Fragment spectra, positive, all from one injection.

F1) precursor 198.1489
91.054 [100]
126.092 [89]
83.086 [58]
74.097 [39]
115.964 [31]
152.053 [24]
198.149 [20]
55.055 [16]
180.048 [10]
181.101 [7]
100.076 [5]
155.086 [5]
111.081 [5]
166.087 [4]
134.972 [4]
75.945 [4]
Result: Ion formula C11H20NO2+; adduct and structure open. Retention 3.5 min.
Peak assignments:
- 198.149 C11H20NO2+ (precursor)
- 126.092 C7H12NO+ (loss of C4H8O)
- 111.081 C7H11O+ (loss of C4H9NO)
- 100.076 C5H10NO+ (loss of C6H10O)
- 91.054 C7H7+
- 83.086 C6H11+
- 74.097 C4H12N+
- 55.055 C4H7+

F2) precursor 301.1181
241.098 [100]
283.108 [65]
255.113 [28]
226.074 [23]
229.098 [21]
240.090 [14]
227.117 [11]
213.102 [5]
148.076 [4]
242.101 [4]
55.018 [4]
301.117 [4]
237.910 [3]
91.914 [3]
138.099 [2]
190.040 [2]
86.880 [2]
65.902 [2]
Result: Ion C16H17N2O4+, likely [M+H]+ of C16H16N2O4; structure open. Retention 3.6 min.
Peak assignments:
- 301.117 C16H17N2O4+ (precursor)
- 283.108 C16H15N2O3+ (loss of H2O)
- 255.113 C15H15N2O2+ (loss of CH2O2)
- 241.098 C14H13N2O2+ (loss of C2H4O2)
- 240.090 C14H12N2O2+•
- 229.098 C13H13N2O2+ (loss of C3H4O2)
- 226.074 C13H10N2O2+•
- 213.102 C13H13N2O+ (loss of C3H4O3)
- 148.076 C9H10NO+
- 55.018 C3H3O+
Structure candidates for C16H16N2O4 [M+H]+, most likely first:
- C=CC1=C(C)C(=CC2=NC(=O)C(CCC(=O)O)=C2C)NC1=O (16%)
- not listed (84%)

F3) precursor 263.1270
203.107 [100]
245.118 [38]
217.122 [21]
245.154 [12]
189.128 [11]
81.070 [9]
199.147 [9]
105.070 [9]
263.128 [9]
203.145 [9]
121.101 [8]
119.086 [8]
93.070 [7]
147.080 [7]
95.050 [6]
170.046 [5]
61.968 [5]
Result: Ion formula C15H19O4+; adduct and structure open. Retention 3.6 min.
Peak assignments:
- 263.128 C15H19O4+ (precursor)
- 245.118 C15H17O3+ (loss of H2O)
- 217.122 C14H17O2+ (loss of CH2O2)
- 203.107 C13H15O2+ (loss of C2H4O2)
- 189.128 C13H17O+ (loss of C2H2O3)
- 147.080 C10H11O+
- 121.101 C9H13+
- 119.086 C9H11+
- 105.070 C8H9+
- 95.050 C6H7O+
- 93.070 C7H9+
- 81.070 C6H9+

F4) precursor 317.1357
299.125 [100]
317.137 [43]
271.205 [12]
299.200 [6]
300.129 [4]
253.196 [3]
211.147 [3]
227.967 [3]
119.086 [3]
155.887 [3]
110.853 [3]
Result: Ion C16H22NaO5+, likely [M+Na]+ of C16H22O5; structure open. Retention 3.7 min.
Peak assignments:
- 317.137 C16H22NaO5+ (precursor)
- 299.125 C16H20NaO4+ (loss of H2O)

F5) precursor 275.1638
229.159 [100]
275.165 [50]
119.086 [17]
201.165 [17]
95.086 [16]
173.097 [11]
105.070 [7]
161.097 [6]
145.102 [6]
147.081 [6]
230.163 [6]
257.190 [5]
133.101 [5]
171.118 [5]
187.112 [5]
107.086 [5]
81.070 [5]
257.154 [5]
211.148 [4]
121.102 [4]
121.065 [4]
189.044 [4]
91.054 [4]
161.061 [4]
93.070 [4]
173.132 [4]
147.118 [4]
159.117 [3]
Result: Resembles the [M+H-H2O]+ spectrum of 7-hydroxy-1,4a-dimethyl-9-oxo-7-propan-2-yl-2,3,4,4b,5,6,10,10a-octahydrophenanthrene-1-carboxylic acid (CC(C)C1(O)C=C2C(=O)CC3C(C)(C(=O)O)CCCC3(C)C2CC1, m/z 317.2111); the precursor differs by -C3H6. Ion formula C17H23O3+. The scaffold is a hypothesis. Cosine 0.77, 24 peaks. Retention 3.7 min.
Peak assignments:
- 275.165 C17H23O3+ (precursor)
- 257.154 C17H21O2+ (loss of H2O)
- 229.159 C16H21O+ (loss of CH2O2)
- 211.148 C16H19+ (loss of CH2O2 + H2O)
- 201.165 C15H21+ (loss of C2H2O3)
- 187.112 C13H15O+ (loss of C4H8O2)
- 173.132 C13H17+
- 173.097 C12H13O+
- 171.118 C13H15+
- 161.097 C11H13O+
- 159.117 C12H15+
- 147.118 C11H15+
- 147.081 C10H11O+
- 145.102 C11H13+
- 133.101 C10H13+
- 121.102 C9H13+
- 121.065 C8H9O+
- 119.086 C9H11+
- 107.086 C8H11+
- 105.070 C8H9+
- 95.086 C7H11+
- 93.070 C7H9+
- 91.054 C7H7+
- 81.070 C6H9+

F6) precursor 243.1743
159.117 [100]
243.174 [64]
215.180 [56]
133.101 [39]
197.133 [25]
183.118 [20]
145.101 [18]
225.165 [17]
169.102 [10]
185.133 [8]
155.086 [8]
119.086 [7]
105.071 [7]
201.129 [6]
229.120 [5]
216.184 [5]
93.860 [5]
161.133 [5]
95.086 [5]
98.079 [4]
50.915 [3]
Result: Ion formula C17H23O+; adduct and structure open. Retention 3.8 min.
Peak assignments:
- 243.174 C17H23O+ (precursor)
- 225.165 C17H21+ (loss of H2O)
- 215.180 C16H23+ (loss of CO)
- 197.133 C15H17+ (loss of C2H6O)
- 185.133 C14H17+ (loss of C3H6O)
- 183.118 C14H15+ (loss of C3H8O)
- 169.102 C13H13+ (loss of C4H10O)
- 161.133 C12H17+ (loss of C5H6O)
- 159.117 C12H15+ (loss of C5H8O)
- 155.086 C12H11+ (loss of C5H12O)
- 145.101 C11H13+ (loss of C6H10O)
- 133.101 C10H13+
- 119.086 C9H11+
- 105.071 C8H9+
- 95.086 C7H11+

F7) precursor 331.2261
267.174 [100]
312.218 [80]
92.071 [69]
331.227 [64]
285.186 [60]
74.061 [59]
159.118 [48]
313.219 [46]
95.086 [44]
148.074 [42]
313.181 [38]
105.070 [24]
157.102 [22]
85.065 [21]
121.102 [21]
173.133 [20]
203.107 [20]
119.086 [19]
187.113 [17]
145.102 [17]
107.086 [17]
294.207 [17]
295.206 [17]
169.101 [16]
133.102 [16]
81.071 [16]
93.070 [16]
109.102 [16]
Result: Ion formula C21H31O3+; adduct and structure open. Retention 4.1 min.
Peak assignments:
- 331.227 C21H31O3+ (precursor)
- 295.206 C21H27O+ (loss of 2 H2O)
- 285.186 C19H25O2+ (loss of C2H6O)
- 267.174 C19H23O+ (loss of C2H8O2)
- 203.107 C13H15O2+
- 187.113 C13H15O+
- 173.133 C13H17+
- 169.101 C13H13+
- 159.118 C12H15+
- 157.102 C12H13+
- 145.102 C11H13+
- 133.102 C10H13+
- 121.102 C9H13+
- 119.086 C9H11+
- 109.102 C8H13+
- 107.086 C8H11+
- 105.070 C8H9+
- 95.086 C7H11+
- 93.070 C7H9+
- 85.065 C5H9O+
- 81.071 C6H9+
Structure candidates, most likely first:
- Bezisterim, C#CC1(O)CCC2C3C(O)C=C4CC(O)CCC4(C)C3CCC21C as [M+H]+ (25%)
- CC(=O)C1(O)CCC2C3CCC4CC(O)CCC4(C)C3C(=O)CC21C as [M+H-H2O]+ (4%)
- not listed (71%)

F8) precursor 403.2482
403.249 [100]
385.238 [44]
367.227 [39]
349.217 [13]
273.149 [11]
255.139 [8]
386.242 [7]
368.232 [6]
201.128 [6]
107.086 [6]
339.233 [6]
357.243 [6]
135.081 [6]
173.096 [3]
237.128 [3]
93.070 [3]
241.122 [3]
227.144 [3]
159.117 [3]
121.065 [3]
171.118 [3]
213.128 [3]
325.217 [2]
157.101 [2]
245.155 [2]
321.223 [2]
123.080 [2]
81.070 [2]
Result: Ion formula C24H35O5+; adduct and structure open. Class: Steroids and steroid derivatives. Retention 4.1 min.
Peak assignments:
- 403.249 C24H35O5+ (precursor)
- 385.238 C24H33O4+ (loss of H2O)
- 367.227 C24H31O3+ (loss of 2 H2O)
- 357.243 C23H33O3+ (loss of CH2O2)
- 349.217 C24H29O2+ (loss of 3 H2O)
- 339.233 C23H31O2+ (loss of CH2O2 + H2O)
- 325.217 C22H29O2+ (loss of C2H6O3)
- 321.223 C23H29O+ (loss of CH6O4)
- 273.149 C17H21O3+
- 255.139 C17H19O2+
- 241.122 C16H17O2+
- 227.144 C16H19O+
- 213.128 C15H17O+
- 201.128 C14H17O+
- 173.096 C12H13O+
- 159.117 C12H15+
- 157.101 C12H13+
- 135.081 C9H11O+
- 123.080 C8H11O+
- 121.065 C8H9O+
- 107.086 C8H11+
- 93.070 C7H9+
- 81.070 C6H9+

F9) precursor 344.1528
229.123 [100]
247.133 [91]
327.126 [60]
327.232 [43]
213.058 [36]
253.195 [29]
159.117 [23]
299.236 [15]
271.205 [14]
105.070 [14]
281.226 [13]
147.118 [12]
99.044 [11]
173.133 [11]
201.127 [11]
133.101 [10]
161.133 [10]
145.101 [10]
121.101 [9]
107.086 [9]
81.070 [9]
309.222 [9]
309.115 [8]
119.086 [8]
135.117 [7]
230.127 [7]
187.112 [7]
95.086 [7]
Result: Ion C16H26NO5S+, likely [M+NH4]+ of C16H22O5S; structure open. Retention 4.1 min.
Peak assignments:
- 327.126 C16H23O5S+ (loss of NH3)
- 309.115 C16H21O4S+ (loss of H2O + NH3)
- 247.133 C15H19O3+ (loss of CH7NO2S)
- 229.123 C15H17O2+
- 213.058 C10H13O3S+
- 201.127 C14H17O+
- 187.112 C13H15O+
- 173.133 C13H17+
- 161.133 C12H17+
- 159.117 C12H15+
- 147.118 C11H15+
- 145.101 C11H13+
- 135.117 C10H15+
- 133.101 C10H13+
- 121.101 C9H13+
- 119.086 C9H11+
- 107.086 C8H11+
- 105.070 C8H9+
- 99.044 C5H7O2+
- 95.086 C7H11+
- 81.070 C6H9+

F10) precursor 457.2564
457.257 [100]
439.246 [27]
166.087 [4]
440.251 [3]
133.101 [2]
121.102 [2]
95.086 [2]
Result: Ion C25H38NaO6+, likely [M+Na]+ of C25H38O6; structure open. Class: Prenol lipids. Retention 4.2 min.
Peak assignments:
- 457.257 C25H38NaO6+ (precursor)
- 439.246 C25H36NaO5+ (loss of H2O)
- 133.101 C10H13+
- 121.102 C9H13+
- 95.086 C7H11+

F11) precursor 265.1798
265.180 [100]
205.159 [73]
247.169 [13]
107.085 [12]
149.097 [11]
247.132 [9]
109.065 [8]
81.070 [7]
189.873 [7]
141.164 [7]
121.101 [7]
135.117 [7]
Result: Ion formula C16H25O3+; adduct and structure open. Retention 4.2 min.
Peak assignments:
- 265.180 C16H25O3+ (precursor)
- 247.169 C16H23O2+ (loss of H2O)
- 205.159 C14H21O+ (loss of C2H4O2)
- 149.097 C10H13O+
- 141.164 C10H21+
- 135.117 C10H15+
- 121.101 C9H13+
- 109.065 C7H9O+
- 107.085 C8H11+
- 81.070 C6H9+

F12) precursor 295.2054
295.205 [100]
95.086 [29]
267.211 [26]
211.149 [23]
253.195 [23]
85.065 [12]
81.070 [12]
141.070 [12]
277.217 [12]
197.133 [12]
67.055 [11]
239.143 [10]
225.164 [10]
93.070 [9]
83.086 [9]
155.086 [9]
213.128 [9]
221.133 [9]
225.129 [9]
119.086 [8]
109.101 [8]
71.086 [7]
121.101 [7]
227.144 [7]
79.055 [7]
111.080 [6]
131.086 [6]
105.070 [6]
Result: Ion formula C21H27O+; adduct and structure open. Retention 4.3 min.
Peak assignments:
- 295.205 C21H27O+ (precursor)
- 267.211 C20H27+ (loss of CO)
- 253.195 C19H25+ (loss of C2H2O)
- 239.143 C17H19O+ (loss of C4H8)
- 227.144 C16H19O+ (loss of C5H8)
- 225.164 C17H21+ (loss of C4H6O)
- 221.133 C17H17+ (loss of C4H10O)
- 213.128 C15H17O+ (loss of C6H10)
- 211.149 C16H19+ (loss of C5H8O)
- 197.133 C15H17+ (loss of C6H10O)
- 155.086 C12H11+
- 141.070 C11H9+
- 131.086 C10H11+
- 121.101 C9H13+
- 119.086 C9H11+
- 111.080 C7H11O+
- 109.101 C8H13+
- 105.070 C8H9+
- 95.086 C7H11+
- 93.070 C7H9+
- 85.065 C5H9O+
- 83.086 C6H11+
- 81.070 C6H9+
- 79.055 C6H7+
- 71.086 C5H11+
- 67.055 C5H7+

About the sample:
Sample origin: Rattus norvegicus
Mass spectrometer: Q Exactive
Preparation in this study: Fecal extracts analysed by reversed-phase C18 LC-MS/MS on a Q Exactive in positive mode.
Treatment: control diet
Setting: normal light-dark cycle
Material: feces
Data set: ONR Primary - Rat - fecal
Repository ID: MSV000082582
